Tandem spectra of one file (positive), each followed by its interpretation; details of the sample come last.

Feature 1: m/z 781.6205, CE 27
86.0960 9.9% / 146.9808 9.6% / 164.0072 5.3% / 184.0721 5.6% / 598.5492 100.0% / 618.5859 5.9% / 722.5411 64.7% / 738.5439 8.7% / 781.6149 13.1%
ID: C43H87N2NaO6P+; most likely C43H87N2O6P as [M+Na]+. No structure assigned. Observed at 12.8 min.
Peak assignments: m/z 781.6149 C43H87N2NaO6P+ precursor; m/z 722.5411 C40H78NNaO6P+ (C3H9N lost); m/z 164.0072 C2H8NNaO4P+; m/z 146.9808 C2H5NaO4P+; m/z 86.0960 C5H12N+

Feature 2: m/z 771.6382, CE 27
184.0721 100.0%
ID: [M+H]+ of SM 39:2;O2, C44H87N2O6P (rule-based lipid annotation). Sum composition; the individual chains are not resolved. Observed at 12.8 min.
Peak assignments: m/z 184.0721 C5H15NO4P+

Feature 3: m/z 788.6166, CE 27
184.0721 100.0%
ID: C44H87NO8P+; most likely C44H86NO8P as [M+H]+. No structure assigned. Class: Glycerophospholipids. Observed at 12.8 min.
Peak assignments: m/z 184.0721 C5H15NO4P+

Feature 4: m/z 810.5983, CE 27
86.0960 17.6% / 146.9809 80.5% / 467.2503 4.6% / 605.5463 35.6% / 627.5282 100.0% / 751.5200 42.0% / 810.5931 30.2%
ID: Ion formula C44H86NNaO8P+; adduct and structure open. Class: Glycerophospholipids. Another ion of the same compound would help confirm this. Observed at 12.8 min.
Peak assignments: m/z 810.5931 C44H86NNaO8P+ precursor; m/z 751.5200 C41H77NaO8P+ (C3H9N lost); m/z 467.2503 C23H41NaO6P+; m/z 146.9809 C2H5NaO4P+; m/z 86.0960 C5H12N+

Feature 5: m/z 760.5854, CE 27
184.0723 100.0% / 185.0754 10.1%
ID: C42H83NO8P+; most likely C42H82NO8P as [M+H]+. No structure assigned. Observed at 12.8 min.
Peak assignments: m/z 184.0723 C5H15NO4P+

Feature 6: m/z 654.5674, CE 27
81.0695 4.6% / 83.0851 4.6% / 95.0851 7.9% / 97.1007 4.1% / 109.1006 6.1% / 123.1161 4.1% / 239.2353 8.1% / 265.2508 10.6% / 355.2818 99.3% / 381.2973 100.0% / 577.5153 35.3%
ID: C39H76NO6+; most likely C39H72O6 as [M+NH4]+. No structure assigned. Class: Glycerolipids. Observed at 12.8 min.
Peak assignments: m/z 577.5153 C37H69O4+ (C2H7NO2 lost); m/z 381.2973 C23H41O4+; m/z 355.2818 C21H39O4+; m/z 265.2508 C18H33O+; m/z 239.2353 C16H31O+; m/z 123.1161 C9H15+; m/z 109.1006 C8H13+; m/z 97.1007 C7H13+; m/z 95.0851 C7H11+; m/z 83.0851 C6H11+; m/z 81.0695 C6H9+

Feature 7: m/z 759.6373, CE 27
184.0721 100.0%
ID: C43H88N2O6P+; most likely C43H87N2O6P as [M+H]+. No structure assigned. Class: Sphingolipids. Observed at 12.8 min.
Peak assignments: m/z 184.0721 C5H15NO4P+

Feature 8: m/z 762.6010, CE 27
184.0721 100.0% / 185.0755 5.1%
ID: Fragments are those of a phosphatidylcholine. Mass fits PC 34:0, C42H84NO8P, as [M+H]+. Sum composition; the individual chains are not resolved. Observed at 12.9 min.
Peak assignments: m/z 184.0721 C5H15NO4P+

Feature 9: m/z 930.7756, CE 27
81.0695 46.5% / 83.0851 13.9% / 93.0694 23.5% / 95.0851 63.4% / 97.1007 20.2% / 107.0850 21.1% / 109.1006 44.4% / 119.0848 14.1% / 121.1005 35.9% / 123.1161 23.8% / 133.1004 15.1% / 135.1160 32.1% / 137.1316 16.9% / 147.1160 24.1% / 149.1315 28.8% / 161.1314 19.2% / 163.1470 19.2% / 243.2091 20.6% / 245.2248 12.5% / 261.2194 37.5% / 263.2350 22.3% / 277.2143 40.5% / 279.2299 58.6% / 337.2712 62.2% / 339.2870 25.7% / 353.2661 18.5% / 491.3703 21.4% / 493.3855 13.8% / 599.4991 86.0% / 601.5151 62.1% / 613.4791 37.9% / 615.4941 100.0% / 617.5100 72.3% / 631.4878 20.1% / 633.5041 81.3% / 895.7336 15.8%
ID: Tentative composition C57H104NO8+. Observed at 12.9 min.
Peak assignments: m/z 895.7336 C57H99O7+ (H2O + NH3 lost); m/z 633.5041 C39H69O6+; m/z 631.4878 C39H67O6+; m/z 617.5100 C39H69O5+; m/z 615.4941 C39H67O5+; m/z 613.4791 C39H65O5+; m/z 601.5151 C39H69O4+; m/z 599.4991 C39H67O4+; m/z 493.3855 C30H53O5+; m/z 491.3703 C30H51O5+; m/z 353.2661 C21H37O4+; m/z 339.2870 C21H39O3+; m/z 337.2712 C21H37O3+; m/z 279.2299 C18H31O2+; m/z 277.2143 C18H29O2+; m/z 263.2350 C18H31O+; m/z 261.2194 C18H29O+; m/z 245.2248 C18H29+; m/z 243.2091 C18H27+; m/z 163.1470 C12H19+; m/z 161.1314 C12H17+; m/z 149.1315 C11H17+; m/z 147.1160 C11H15+; m/z 137.1316 C10H17+; m/z 135.1160 C10H15+; m/z 133.1004 C10H13+; m/z 123.1161 C9H15+; m/z 121.1005 C9H13+; m/z 119.0848 C9H11+; m/z 109.1006 C8H13+; m/z 107.0850 C8H11+; m/z 97.1007 C7H13+; m/z 95.0851 C7H11+; m/z 93.0694 C7H9+; m/z 83.0851 C6H11+; m/z 81.0695 C6H9+

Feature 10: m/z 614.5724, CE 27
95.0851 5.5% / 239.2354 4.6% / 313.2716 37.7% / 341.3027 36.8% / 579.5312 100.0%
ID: diacylglycerol; DG 16:0_18:0; C37H72O5; [M+NH4]+. The spectrum gives chain length, not branching or attachment site. Observed at 12.9 min.
Peak assignments: m/z 579.5312 C37H71O4+ (H2O + NH3 lost); m/z 341.3027 C21H41O3+; m/z 313.2716 C19H37O3+; m/z 239.2354 C16H31O+; m/z 95.0851 C7H11+

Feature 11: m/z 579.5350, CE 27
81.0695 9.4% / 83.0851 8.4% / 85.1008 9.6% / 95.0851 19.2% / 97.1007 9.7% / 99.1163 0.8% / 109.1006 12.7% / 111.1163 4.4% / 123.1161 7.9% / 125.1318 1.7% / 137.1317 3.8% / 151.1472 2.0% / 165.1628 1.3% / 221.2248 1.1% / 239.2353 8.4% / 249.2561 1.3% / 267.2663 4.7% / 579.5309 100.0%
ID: Ion formula C37H71O4+; adduct and structure open. Class: Glycerolipids. Possibly an in-source product of scan 10. Observed at 12.9 min.
Peak assignments: m/z 579.5309 C37H71O4+ precursor; m/z 267.2663 C18H35O+; m/z 249.2561 C18H33+; m/z 239.2353 C16H31O+; m/z 221.2248 C16H29+; m/z 165.1628 C12H21+; m/z 151.1472 C11H19+; m/z 137.1317 C10H17+; m/z 125.1318 C9H17+; m/z 123.1161 C9H15+; m/z 111.1163 C8H15+; m/z 109.1006 C8H13+; m/z 99.1163 C7H15+; m/z 97.1007 C7H13+; m/z 95.0851 C7H11+; m/z 85.1008 C6H13+; m/z 83.0851 C6H11+; m/z 81.0695 C6H9+

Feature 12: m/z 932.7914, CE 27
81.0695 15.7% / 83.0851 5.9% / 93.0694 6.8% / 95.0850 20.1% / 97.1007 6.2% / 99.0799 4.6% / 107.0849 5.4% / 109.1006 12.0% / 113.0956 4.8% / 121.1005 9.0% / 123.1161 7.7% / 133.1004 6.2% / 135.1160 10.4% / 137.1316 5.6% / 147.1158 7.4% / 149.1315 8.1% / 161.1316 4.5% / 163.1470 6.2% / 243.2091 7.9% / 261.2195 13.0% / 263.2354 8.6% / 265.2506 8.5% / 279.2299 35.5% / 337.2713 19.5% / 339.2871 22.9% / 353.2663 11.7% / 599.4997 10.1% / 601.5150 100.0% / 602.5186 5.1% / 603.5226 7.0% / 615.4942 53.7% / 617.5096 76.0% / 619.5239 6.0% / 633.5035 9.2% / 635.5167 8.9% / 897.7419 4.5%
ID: Tentative composition C57H106NO8+. Observed at 13.0 min.
Peak assignments: m/z 633.5035 C39H69O6+; m/z 619.5239 C39H71O5+; m/z 617.5096 C39H69O5+; m/z 615.4942 C39H67O5+; m/z 601.5150 C39H69O4+; m/z 599.4997 C39H67O4+; m/z 353.2663 C21H37O4+; m/z 339.2871 C21H39O3+; m/z 337.2713 C21H37O3+; m/z 279.2299 C18H31O2+; m/z 265.2506 C18H33O+; m/z 263.2354 C18H31O+; m/z 261.2195 C18H29O+; m/z 243.2091 C18H27+; m/z 163.1470 C12H19+; m/z 161.1316 C12H17+; m/z 149.1315 C11H17+; m/z 147.1158 C11H15+; m/z 137.1316 C10H17+; m/z 135.1160 C10H15+; m/z 133.1004 C10H13+; m/z 123.1161 C9H15+; m/z 121.1005 C9H13+; m/z 113.0956 C7H13O+; m/z 109.1006 C8H13+; m/z 107.0849 C8H11+; m/z 99.0799 C6H11O+; m/z 97.1007 C7H13+; m/z 95.0850 C7H11+; m/z 93.0694 C7H9+; m/z 83.0851 C6H11+; m/z 81.0695 C6H9+

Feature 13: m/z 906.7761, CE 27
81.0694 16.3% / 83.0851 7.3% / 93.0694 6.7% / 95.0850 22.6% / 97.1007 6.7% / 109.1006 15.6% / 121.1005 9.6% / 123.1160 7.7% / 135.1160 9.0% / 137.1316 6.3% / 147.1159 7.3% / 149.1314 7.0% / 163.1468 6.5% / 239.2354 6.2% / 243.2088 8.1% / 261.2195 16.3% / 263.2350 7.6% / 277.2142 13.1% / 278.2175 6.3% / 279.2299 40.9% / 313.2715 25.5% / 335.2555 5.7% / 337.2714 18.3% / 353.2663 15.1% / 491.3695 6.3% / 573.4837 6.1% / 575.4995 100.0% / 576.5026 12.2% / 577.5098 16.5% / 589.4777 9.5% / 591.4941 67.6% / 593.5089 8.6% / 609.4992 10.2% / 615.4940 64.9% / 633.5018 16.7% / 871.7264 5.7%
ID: Tentative composition C55H104NO8+. Observed at 13.0 min.
Peak assignments: m/z 633.5018 C39H69O6+; m/z 593.5089 C37H69O5+; m/z 591.4941 C37H67O5+; m/z 589.4777 C37H65O5+; m/z 575.4995 C37H67O4+; m/z 573.4837 C37H65O4+; m/z 491.3695 C30H51O5+; m/z 353.2663 C21H37O4+; m/z 337.2714 C21H37O3+; m/z 335.2555 C21H35O3+; m/z 313.2715 C19H37O3+; m/z 279.2299 C18H31O2+; m/z 277.2142 C18H29O2+; m/z 263.2350 C18H31O+; m/z 261.2195 C18H29O+; m/z 243.2088 C18H27+; m/z 239.2354 C16H31O+; m/z 163.1468 C12H19+; m/z 149.1314 C11H17+; m/z 147.1159 C11H15+; m/z 137.1316 C10H17+; m/z 135.1160 C10H15+; m/z 123.1160 C9H15+; m/z 121.1005 C9H13+; m/z 109.1006 C8H13+; m/z 97.1007 C7H13+; m/z 95.0850 C7H11+; m/z 93.0694 C7H9+; m/z 83.0851 C6H11+; m/z 81.0694 C6H9+

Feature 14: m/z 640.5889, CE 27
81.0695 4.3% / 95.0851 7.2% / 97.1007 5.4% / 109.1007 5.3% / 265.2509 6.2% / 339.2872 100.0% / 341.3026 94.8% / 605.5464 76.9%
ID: Fragments are those of a diacylglycerol. Mass fits DG 18:0_18:1, C39H74O5, as [M+NH4]+. Observed at 13.0 min.
Peak assignments: m/z 605.5464 C39H73O4+ (H2O + NH3 lost); m/z 341.3026 C21H41O3+; m/z 339.2872 C21H39O3+; m/z 265.2509 C18H33O+; m/z 109.1007 C8H13+; m/z 97.1007 C7H13+; m/z 95.0851 C7H11+; m/z 81.0695 C6H9+

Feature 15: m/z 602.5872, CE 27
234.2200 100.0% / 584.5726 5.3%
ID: Ion formula C40H76NO2+; adduct and structure open. Class: Fatty Acyls. Observed at 13.0 min.
Peak assignments: m/z 584.5726 C40H74NO+ (H2O lost); m/z 234.2200 C16H28N+

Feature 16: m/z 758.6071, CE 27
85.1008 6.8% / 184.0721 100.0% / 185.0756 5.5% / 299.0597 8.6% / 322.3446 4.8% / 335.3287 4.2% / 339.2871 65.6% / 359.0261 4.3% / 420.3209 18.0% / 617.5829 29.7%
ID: Ion formula C43H85NO7P+; adduct and structure open. Class: Glycerophospholipids. Observed at 13.0 min.
Peak assignments: m/z 617.5829 C41H77O3+; m/z 420.3209 C22H47NO4P+; m/z 339.2871 C21H39O3+; m/z 335.3287 C23H43O+; m/z 322.3446 C22H44N+; m/z 184.0721 C5H15NO4P+; m/z 85.1008 C6H13+

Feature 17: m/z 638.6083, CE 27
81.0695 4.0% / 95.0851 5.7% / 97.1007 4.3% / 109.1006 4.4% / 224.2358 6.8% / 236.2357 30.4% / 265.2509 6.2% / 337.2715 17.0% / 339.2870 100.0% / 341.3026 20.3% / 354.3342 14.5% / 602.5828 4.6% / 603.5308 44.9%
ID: Ion formula C40H80NO4+; adduct and structure open. Observed at 13.0 min.
Peak assignments: m/z 602.5828 C40H76NO2+ (2 H2O lost); m/z 354.3342 C22H44NO2+; m/z 341.3026 C21H41O3+; m/z 339.2870 C21H39O3+; m/z 337.2715 C21H37O3+; m/z 265.2509 C18H33O+; m/z 236.2357 C16H30N+; m/z 224.2358 C15H30N+; m/z 109.1006 C8H13+; m/z 97.1007 C7H13+; m/z 95.0851 C7H11+; m/z 81.0695 C6H9+

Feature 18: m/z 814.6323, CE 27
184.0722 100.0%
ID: C46H89NO8P+; most likely C46H88NO8P as [M+H]+. No structure assigned. Class: Glycerophospholipids. Observed at 13.1 min.
Peak assignments: m/z 184.0722 C5H15NO4P+

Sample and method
Species: Helicoverpa armigera
Mass spectrometer: Thermo Fusion Tribrid Orbitrap
Time: late response (48 h)
Material: whole larvae
Treatment: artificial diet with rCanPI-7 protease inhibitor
Method: positive mode
Medium: artificial diet
Sample: sample source: Late
Dataset: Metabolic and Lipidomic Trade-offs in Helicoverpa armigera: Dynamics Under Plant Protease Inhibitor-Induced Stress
